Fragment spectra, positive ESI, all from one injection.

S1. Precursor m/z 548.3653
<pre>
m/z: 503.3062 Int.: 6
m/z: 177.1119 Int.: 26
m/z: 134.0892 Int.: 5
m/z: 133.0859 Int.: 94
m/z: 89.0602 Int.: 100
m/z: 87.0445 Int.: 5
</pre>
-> C24H54NO12+; most likely C24H50O12 as [M+NH4]+. No structure assigned. Class: Organooxygen compounds. Eluted at 101 s.
Peak formulas, by exact mass: 87.0445 C4H7O2+ | 89.0602 C4H9O2+ | 133.0859 C6H13O3+ | 177.1119 C8H17O4+ | 503.3062 C22H47O12+ (loss of C2H7N)
Candidates for C24H50O12 [M+NH4]+, with the chance of each: CCOCCOCCOCCOCCOCCOCCOCCOCCOCCOCCOCCO (in silico): 0.13 | not listed: 0.87

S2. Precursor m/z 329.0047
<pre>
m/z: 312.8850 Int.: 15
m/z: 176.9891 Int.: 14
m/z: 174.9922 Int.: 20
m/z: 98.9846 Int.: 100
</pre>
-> C10H14KN2O4S2+; most likely C10H14N2O4S2 as [M+K]+. No structure assigned. Class: Benzene and substituted derivatives. Eluted at 207 s.
Peak formulas, by exact mass: 98.9846 C2H4KO2+ | 176.9891 C6H6KN2S+ (loss of C4H8O4S)

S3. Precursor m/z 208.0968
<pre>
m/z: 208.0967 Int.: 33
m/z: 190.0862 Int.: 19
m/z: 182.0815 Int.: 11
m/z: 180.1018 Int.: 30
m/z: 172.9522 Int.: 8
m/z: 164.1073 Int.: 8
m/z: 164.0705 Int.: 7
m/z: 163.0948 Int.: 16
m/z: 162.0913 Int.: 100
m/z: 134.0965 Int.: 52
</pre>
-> The ion is C11H14NO3+. Eluted at 345 s.
Peak formulas, by exact mass: 134.0965 C9H12N+ (loss of C2H2O3) | 162.0913 C10H12NO+ (loss of CH2O2) | 164.0705 C9H10NO2+ (loss of C2H4O) | 164.1073 C10H14NO+ (loss of CO2) | 180.1018 C10H14NO2+ (loss of CO) | 182.0815 C9H12NO3+ (loss of C2H2) | 190.0862 C11H12NO2+ (loss of H2O) | 208.0967 precursor

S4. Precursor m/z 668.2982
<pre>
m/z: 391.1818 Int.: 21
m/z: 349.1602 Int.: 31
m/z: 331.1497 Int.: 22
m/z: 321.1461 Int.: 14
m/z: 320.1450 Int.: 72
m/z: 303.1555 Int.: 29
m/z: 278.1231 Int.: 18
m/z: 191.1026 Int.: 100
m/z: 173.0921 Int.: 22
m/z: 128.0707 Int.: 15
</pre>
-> Formula only (level 4): ion C31H39FN9O7+; adduct uncertain. Eluted at 365 s.
Peak formulas, by exact mass: 128.0707 C6H10NO2+ | 173.0921 C7H13N2O3+ | 191.1026 C7H15N2O4+

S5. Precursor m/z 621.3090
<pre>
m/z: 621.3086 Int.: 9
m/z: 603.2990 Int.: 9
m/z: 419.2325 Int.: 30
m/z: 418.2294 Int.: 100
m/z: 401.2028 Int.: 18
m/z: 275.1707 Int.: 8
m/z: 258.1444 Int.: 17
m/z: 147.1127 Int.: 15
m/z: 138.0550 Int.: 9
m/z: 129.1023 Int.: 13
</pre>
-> Best formula C30H37FN10O4 as [M+H]+; not identified further. Eluted at 373 s.
Peak formulas, by exact mass: 129.1023 C6H13N2O+ | 138.0550 C7H8NO2+ | 147.1127 C6H15N2O2+ | 603.2990 C30H36FN10O3+ (loss of H2O) | 621.3086 precursor

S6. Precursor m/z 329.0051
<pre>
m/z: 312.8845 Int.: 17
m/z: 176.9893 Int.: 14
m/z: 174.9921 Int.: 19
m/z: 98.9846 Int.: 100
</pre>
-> C10H14KN2O4S2+; most likely C10H14N2O4S2 as [M+K]+. No structure assigned. Class: Benzene and substituted derivatives. Eluted at 397 s.
Peak formulas, by exact mass: 98.9846 C2H4KO2+ | 176.9893 C6H6KN2S+ (loss of C4H8O4S)

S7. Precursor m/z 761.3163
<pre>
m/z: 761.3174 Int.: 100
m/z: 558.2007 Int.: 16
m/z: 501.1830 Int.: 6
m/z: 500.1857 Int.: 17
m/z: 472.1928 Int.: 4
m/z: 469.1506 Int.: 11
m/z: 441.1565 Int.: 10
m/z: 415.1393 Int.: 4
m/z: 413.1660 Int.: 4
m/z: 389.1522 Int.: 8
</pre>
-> Not annotated. Eluted at 487 s.

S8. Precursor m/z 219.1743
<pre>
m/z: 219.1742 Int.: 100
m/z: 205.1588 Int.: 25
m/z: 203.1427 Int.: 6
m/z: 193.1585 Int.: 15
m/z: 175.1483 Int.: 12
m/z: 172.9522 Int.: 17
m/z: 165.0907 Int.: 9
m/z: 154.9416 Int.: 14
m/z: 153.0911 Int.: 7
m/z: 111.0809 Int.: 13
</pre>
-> The ion is C15H23O+. Eluted at 531 s.
Peak formulas, by exact mass: 111.0809 C7H11O+ (loss of C8H12) | 175.1483 C13H19+ (loss of C2H4O) | 193.1585 C13H21O+ (loss of C2H2) | 203.1427 C14H19O+ (loss of CH4) | 205.1588 C14H21O+ (loss of CH2) | 219.1742 precursor

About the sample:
Sample origin: Clostridium difficile
Acquired on: UHPLC dionex 3000- qExactive Focus
Medium: sporulation medium
Time: 6 h exponential growth
Material: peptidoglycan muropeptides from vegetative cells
Strain: 630Δerm
Data set: 2020 LCMS CdifficilePGs deacetylation
